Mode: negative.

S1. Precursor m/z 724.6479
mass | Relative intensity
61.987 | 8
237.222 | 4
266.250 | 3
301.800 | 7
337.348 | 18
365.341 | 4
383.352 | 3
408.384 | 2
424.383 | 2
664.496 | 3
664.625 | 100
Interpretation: C44H86NO6-; most likely C42H83NO4 as [M+CH3COO]-. No structure assigned. Confidence 0.95. It comes off at 504 s. CE 40.
Peak assignments: 664.625: C42H82NO4- (C2H4O2 lost) | 337.348: C23H45O-

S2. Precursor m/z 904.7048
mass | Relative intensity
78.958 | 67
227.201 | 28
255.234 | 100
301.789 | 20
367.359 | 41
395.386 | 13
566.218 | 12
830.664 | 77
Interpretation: Head-group and chain ions give phosphatidylcholine: PC 16:0_24:0, C48H96NO8P, [M+CH3COO]-. The spectrum gives chain length, not branching or attachment site. It comes off at 504 s. CE 40.
Peak assignments: 830.664: C47H93NO8P- (C3H6O2 lost) | 367.359: C24H47O2- | 255.234: C16H31O2- | 227.201: C14H27O2-

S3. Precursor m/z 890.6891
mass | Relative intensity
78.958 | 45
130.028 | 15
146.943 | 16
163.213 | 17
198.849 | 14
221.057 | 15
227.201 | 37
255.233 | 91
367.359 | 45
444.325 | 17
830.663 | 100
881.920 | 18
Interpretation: PC 16:0_24:0, C48H96NO8P, [M+HCOO]-; phosphatidylcholine by its class-specific fragments. It comes off at 505 s. CE 40.
Peak assignments: 830.663: C47H93NO8P- (C2H4O2 lost) | 444.325: C24H47NO4P- | 255.233: C16H31O2- | 227.201: C14H27O2- | 130.028: CH9NO4P- | 78.958: O3P-

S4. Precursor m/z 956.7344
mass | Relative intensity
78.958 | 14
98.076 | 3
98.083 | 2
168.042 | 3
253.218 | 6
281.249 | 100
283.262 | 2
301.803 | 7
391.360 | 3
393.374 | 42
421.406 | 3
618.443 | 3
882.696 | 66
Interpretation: Level 3: PC 18:1_26:1 | C52H100NO8P | [M+CH3COO]-. Chain lengths come from the fragments; sn-positions and double-bond positions are open. It comes off at 506 s. CE 40.
Peak assignments: 882.696: C51H97NO8P- (C3H6O2 lost) | 393.374: C26H49O2- | 281.249: C18H33O2-

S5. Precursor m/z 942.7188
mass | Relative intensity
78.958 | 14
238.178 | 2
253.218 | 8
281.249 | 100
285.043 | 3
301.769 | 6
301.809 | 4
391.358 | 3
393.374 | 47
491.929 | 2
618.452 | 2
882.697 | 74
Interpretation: Level 3: PC 18:1_26:1 | C52H100NO8P | [M+HCOO]-. It comes off at 507 s. CE 40.
Peak assignments: 882.697: C51H97NO8P- (C2H4O2 lost) | 393.374: C26H49O2- | 281.249: C18H33O2- | 253.218: C16H29O2-

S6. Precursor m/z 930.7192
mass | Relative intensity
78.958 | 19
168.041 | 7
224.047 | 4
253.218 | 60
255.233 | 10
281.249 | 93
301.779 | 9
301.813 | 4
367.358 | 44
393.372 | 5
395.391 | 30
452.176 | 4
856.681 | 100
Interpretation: Lipid: PC 42:1 (C50H98NO8P, [M+CH3COO]-). Sum composition; the individual chains are not resolved. It comes off at 509 s. CE 40.
Peak assignments: 856.681: C49H95NO8P- (C3H6O2 lost) | 367.358: C24H47O2- | 281.249: C18H33O2- | 255.233: C16H31O2- | 253.218: C16H29O2- | 224.047: C10H11NO3P-

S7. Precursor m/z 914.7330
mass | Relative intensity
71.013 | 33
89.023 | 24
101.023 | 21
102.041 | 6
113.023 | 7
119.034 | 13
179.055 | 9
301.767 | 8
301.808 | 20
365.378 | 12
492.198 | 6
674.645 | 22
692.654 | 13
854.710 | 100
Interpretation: C52H100NO11-; most likely C50H97NO9 as [M+CH3COO]-. No structure assigned. Likely class: Sphingolipids. Confidence 0.95. It comes off at 511 s. CE 40.
Peak assignments: 854.710: C50H96NO9- (C2H4O2 lost) | 692.654: C44H86NO4- | 674.645: C44H84NO3- | 365.378: C25H49O- | 179.055: C6H11O6- | 119.034: C4H7O4- | 113.023: C5H5O3-

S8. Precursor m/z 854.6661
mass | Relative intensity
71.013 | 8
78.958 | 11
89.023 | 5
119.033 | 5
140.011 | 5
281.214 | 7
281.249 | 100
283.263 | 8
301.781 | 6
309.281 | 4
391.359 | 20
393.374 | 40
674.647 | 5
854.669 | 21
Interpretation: [M-H]- of PE 18:1_26:1, C49H94NO8P (rule-based lipid annotation). Double-bond positions are not determined. It comes off at 512 s. CE 40.
Peak assignments: 854.669: C49H93NO8P- precursor | 674.647: C44H84NO3- | 393.374: C26H49O2- | 391.359: C26H47O2- | 283.263: C18H35O2- | 281.249: C18H33O2- | 89.023: C3H5O3-

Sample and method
Source: Homo sapiens; Rickettsia parkeri
MS platform: Thermo Q Exactive HF hybrid Orbitrap
Sample: treatment: Rickettsia parkeri infection; strain: A549; time: 4 days; material: A549 cells
Dataset: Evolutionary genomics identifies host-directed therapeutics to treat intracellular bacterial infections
